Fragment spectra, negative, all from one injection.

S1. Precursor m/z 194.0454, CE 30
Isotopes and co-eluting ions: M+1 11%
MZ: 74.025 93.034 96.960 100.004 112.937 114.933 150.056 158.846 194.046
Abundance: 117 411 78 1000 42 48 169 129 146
ann: [C2H4NO2- loss of C7H4O2] [C6H5O- loss of C3H3NO3] - [C3H2NO3- loss of C6H6O] - - [C8H8NO2- loss of CO2] - [C9H8NO4- precursor]
Best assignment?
Ion formula C9H8NO4-; adduct and structure open. Likely class: Carboxylic acids and derivatives. Eluted at 2.8 min.

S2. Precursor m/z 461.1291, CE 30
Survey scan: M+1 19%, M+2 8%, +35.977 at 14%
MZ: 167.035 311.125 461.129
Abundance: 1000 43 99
ann: [C8H7O4-] - [C19H25O13- precursor]
Annotation?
Ion C19H25O13-, likely [M-H]- of C19H26O13; structure open. Likely class: Tannins. Eluted at 2.9 min.
Chance of each structure for C19H26O13 [M-H]-: 0.12 COc1cc(C(=O)OC2OC(CO)C(O)C(O)C2OC2OCC(O)(CO)C2O)ccc1O | 0.05 COc1cc(C(=O)O)ccc1OC1OC(CO)C(O)C(O)C1OC1OCC(O)(CO)C1O (in silico) | 0.83 none of these

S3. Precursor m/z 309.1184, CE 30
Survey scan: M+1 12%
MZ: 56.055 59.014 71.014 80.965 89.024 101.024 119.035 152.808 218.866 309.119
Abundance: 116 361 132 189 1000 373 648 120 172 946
ann: - [C2H3O2-] [C3H3O2-] - [C3H5O3-] [C4H5O3-] [C4H7O4- loss of C8H14O5] - - [C12H21O9- precursor]
What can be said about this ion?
Ion formula C12H21O9-; adduct and structure open. Eluted at 2.9 min.

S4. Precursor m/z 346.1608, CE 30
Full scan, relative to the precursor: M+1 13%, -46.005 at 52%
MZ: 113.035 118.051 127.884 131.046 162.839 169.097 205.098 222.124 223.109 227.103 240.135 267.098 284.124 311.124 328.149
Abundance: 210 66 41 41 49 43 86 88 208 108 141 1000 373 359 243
ann: [C4H5N2O2-] [C4H8NO3-] - [C4H7N2O3-] - [C8H13N2O2- loss of C6H11NO5] [C11H13N2O2- loss of C3H11NO5] [C11H16N3O2- loss of C3H8O5] [C11H15N2O3- loss of C3H9NO4] [C10H15N2O4- loss of C4H9NO3] [C11H18N3O3- loss of C3H6O4] [C12H15N2O5- loss of C2H9NO2] [C12H18N3O5- loss of C2H6O2] [C14H19N2O6- loss of H2O + NH3] -
Best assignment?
Ion formula C14H24N3O7-; adduct and structure open. Likely class: Polypeptides. Eluted at 2.9 min.

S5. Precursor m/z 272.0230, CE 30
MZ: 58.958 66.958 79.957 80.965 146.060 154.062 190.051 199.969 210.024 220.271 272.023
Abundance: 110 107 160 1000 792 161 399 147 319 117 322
ann: - - - [HO3S- loss of C10H9NO3] [C9H8NO- loss of CH2O5S] - [C10H8NO3- loss of H2O3S] - - - [C10H10NO6S- precursor]
Best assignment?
Ion formula C10H10NO6S-; adduct and structure open. Eluted at 3.0 min.

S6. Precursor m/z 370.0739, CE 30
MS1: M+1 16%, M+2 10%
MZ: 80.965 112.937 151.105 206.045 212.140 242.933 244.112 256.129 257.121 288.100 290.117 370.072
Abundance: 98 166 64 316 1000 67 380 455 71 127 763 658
ann: [HO3S-] [HO3S2-] - [C10H8NO4- loss of CH12N2O3S2] [C10H18N3O2- loss of CH2O5S2] - [C10H18N3O2S- loss of CH2O5S] [C11H18N3O4- loss of H2O3S2] - - [C11H20N3O4S- loss of SO3] [C11H20N3O7S2- precursor]
Identity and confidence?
Formula only (level 4): C11H21N3O7S2, [M-H]-. Eluted at 3.0 min.

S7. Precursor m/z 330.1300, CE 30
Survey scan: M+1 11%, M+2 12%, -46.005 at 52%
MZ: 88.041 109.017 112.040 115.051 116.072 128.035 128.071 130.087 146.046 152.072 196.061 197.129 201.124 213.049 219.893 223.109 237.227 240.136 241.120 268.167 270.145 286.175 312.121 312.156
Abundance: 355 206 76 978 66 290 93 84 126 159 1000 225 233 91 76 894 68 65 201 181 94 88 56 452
ann: [C3H6NO2-] [C5H3NO2-•] [C5H6NO2-] [C4H7N2O2-] [C5H10NO2-] [C5H6NO3-] [C6H10NO2-] [C6H12NO2-] [C5H8NO4- loss of C8H12N2O3] [C8H10NO2- loss of C5H10N2O5] [C9H10NO4- loss of C4H10N2O3] [C10H17N2O2- loss of C3H3NO5] [C9H17N2O3- loss of C4H3NO4] - - [C11H15N2O3- loss of C2H5NO4] - - [C11H17N2O4- loss of C2H3NO3] - - - - -
What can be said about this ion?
Ion formula C13H20N3O7-; adduct and structure open. Likely class: Carboxylic acids and derivatives. Eluted at 3.0 min.

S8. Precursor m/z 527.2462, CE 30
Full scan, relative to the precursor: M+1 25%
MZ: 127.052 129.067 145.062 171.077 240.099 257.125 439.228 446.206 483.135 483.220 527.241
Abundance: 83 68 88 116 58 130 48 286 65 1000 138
ann: [C5H7N2O2-] [C5H9N2O2-] [C5H9N2O3-] [C7H11N2O3-] - [C10H17N4O4-] - - - [C20H31N6O8- loss of C2H4O] [C22H35N6O9- precursor]
Annotation?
Ion C22H35N6O9-, likely [M-H]- of C22H36N6O9; structure open. Likely class: Polypeptides. Eluted at 3.0 min.

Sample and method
Organism or sample type: Mus musculus
Mass spectrometer: Thermo Orbitrap Exploris 120
Time: 8 weeks
Material: ileal contents
Treatment: sodium fluoride (gavage)
Extract: 80% methanol-water
Strain: C57BL/6J
Dose: 12 mg/kg
Data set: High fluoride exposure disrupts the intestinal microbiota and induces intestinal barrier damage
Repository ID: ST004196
